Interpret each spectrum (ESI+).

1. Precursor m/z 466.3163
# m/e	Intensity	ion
337.252	1.000	C24H33O+ (C2H11NO5 lost)
412.284	0.893	C26H38NO3+ (3 H2O lost)
319.240	0.816	C24H31+ (C2H13NO6 lost)
227.141	0.655	C16H19O+
209.131	0.587	C16H17+
213.162	0.519	C16H21+
413.285	0.498	C23H41O6+ (C3H3N lost)
158.081	0.413	C7H12NO3+
227.177	0.332	C17H23+
229.155	0.292
338.254	0.277
185.133	0.251
223.144	0.239
157.097	0.232
Interpretation: Formula C26H43NO6, ion [M+H]+. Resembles glycocholic acid (C(CC(=O)NCC(=O)O)C(C)C1CCC2C3C(O)CC4CC(O)CCC4(C)C3CC(O)C12C) but not peak for peak; possibly an isomer. tR 312 s.

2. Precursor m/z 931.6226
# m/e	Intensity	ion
466.312	1.000	C26H44NO6+
412.283	0.883	C26H38NO3+
448.304	0.626	C26H42NO5+
430.293	0.591	C26H40NO4+
413.291	0.460
449.309	0.345	C23H45O8+
467.321	0.294	C23H47O9+
431.295	0.259
337.252	0.230	C24H33O+
227.154	0.137	C15H19N2+
362.155	0.128	C16H26O9+•
450.306	0.122	C22H44NO8+
337.099	0.119
856.456	0.111
Interpretation: Composition C52H87N2O12+; not identified further. Likely class: Steroids and steroid derivatives. Confidence 1.00. tR 313 s.

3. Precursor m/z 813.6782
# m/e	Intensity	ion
184.071	1.000
138.055	0.141	C7H8NO2+
339.289	0.137
340.293	0.115
357.070	0.097
359.011	0.097
337.296	0.096
398.232	0.093
207.995	0.092
273.694	0.084
353.230	0.082
368.203	0.079
263.242	0.078
217.064	0.077
Interpretation: Level 3: SM 42:2;O2 | C47H93N2O6P | [M+H]+. Only the total of carbons and double bonds is known. tR 327 s.

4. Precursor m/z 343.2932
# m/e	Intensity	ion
240.230	1.000	C15H30NO+ (C4H9NO2 lost)
163.073	0.141
183.178	0.120
241.232	0.111
145.100	0.108	C11H13+ (C8H26N2O3 lost)
86.049	0.091
117.075	0.083
109.101	0.081	C8H13+
205.083	0.073
105.059	0.070
288.140	0.070
303.147	0.070
123.129	0.069
105.036	0.067
Interpretation: Composition C19H39N2O3+; not identified further. Likely class: Carboxylic acids and derivatives. Confidence 0.98. tR 335 s.

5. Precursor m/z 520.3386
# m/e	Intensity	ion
184.072	1.000	C5H15NO4P+
104.106	0.122	C5H14NO+
124.998	0.102	C2H6O4P+
185.076	0.100
459.245	0.066
146.984	0.051	C4H4O4P+
448.467	0.032
219.090	0.032
120.082	0.029
413.264	0.029
101.985	0.028
95.086	0.028
269.298	0.028
184.111	0.027
Interpretation: C26H51NO7P+; most likely C26H50NO7P as [M+H]+. No structure assigned. Likely class: Glycerophospholipids. Confidence 0.98. tR 386 s.

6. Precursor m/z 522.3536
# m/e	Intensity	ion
184.071	1.000	C9H12O4+•
185.075	0.179
104.109	0.165
340.289	0.095
339.289	0.084	C21H39O3+ (C5H14NO4P lost)
155.009	0.057	C3H8O5P+
163.018	0.050
180.107	0.047
135.116	0.045	C10H15+
250.181	0.045	C15H24NO2+
405.137	0.045
337.099	0.043
364.862	0.043
111.118	0.042
Interpretation: Composition C26H53NO7P+; not identified further. Likely class: Glycerophospholipids. Confidence 0.99. tR 389 s.

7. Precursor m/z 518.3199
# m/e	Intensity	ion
459.248	1.000	C21H41NaO7P+ (C3H9N lost)
104.107	0.515	C5H14NO+
184.069	0.261
460.252	0.249
146.981	0.212	C2H5NaO4P+
313.275	0.202	C22H35N+•
461.250	0.097
365.134	0.074
415.231	0.072
314.273	0.068
168.100	0.057	C9H14NO2+
107.088	0.056
157.056	0.050
264.274	0.050
Interpretation: Lipid LPC 16:0 (C24H50NO7P, [M+Na]+); chains and positions are not fixed. Confidence 0.91. tR 402 s.

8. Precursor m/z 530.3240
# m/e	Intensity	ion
389.303	1.000	C25H41O3+ (C2H8NO4P lost)
390.307	0.208
358.307	0.190	C24H40NO+ (C3H9O6P lost)
241.118	0.147	C9H22O5P+
137.062	0.137
341.306	0.137
158.104	0.129
264.201	0.122
295.095	0.122
105.068	0.120	C8H9+
109.104	0.118
106.074	0.113
136.121	0.110
177.123	0.110
Interpretation: LPE 22:4, C27H48NO7P, [M+H]+; lysophosphatidylethanolamine by its class-specific fragments. The chain is known only by its carbons and double bonds. tR 406 s.

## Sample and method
Sample origin: Homo sapiens
MS platform: maXis
Material: cystic fibrosis sputum
Clinical group: cystic fibrosis
Treatment: culture in medium at set pH
Dose: pH 5.5
Data set: WinCF pH Experiment Dec 2015
Keywords: Cystic Fibrosis
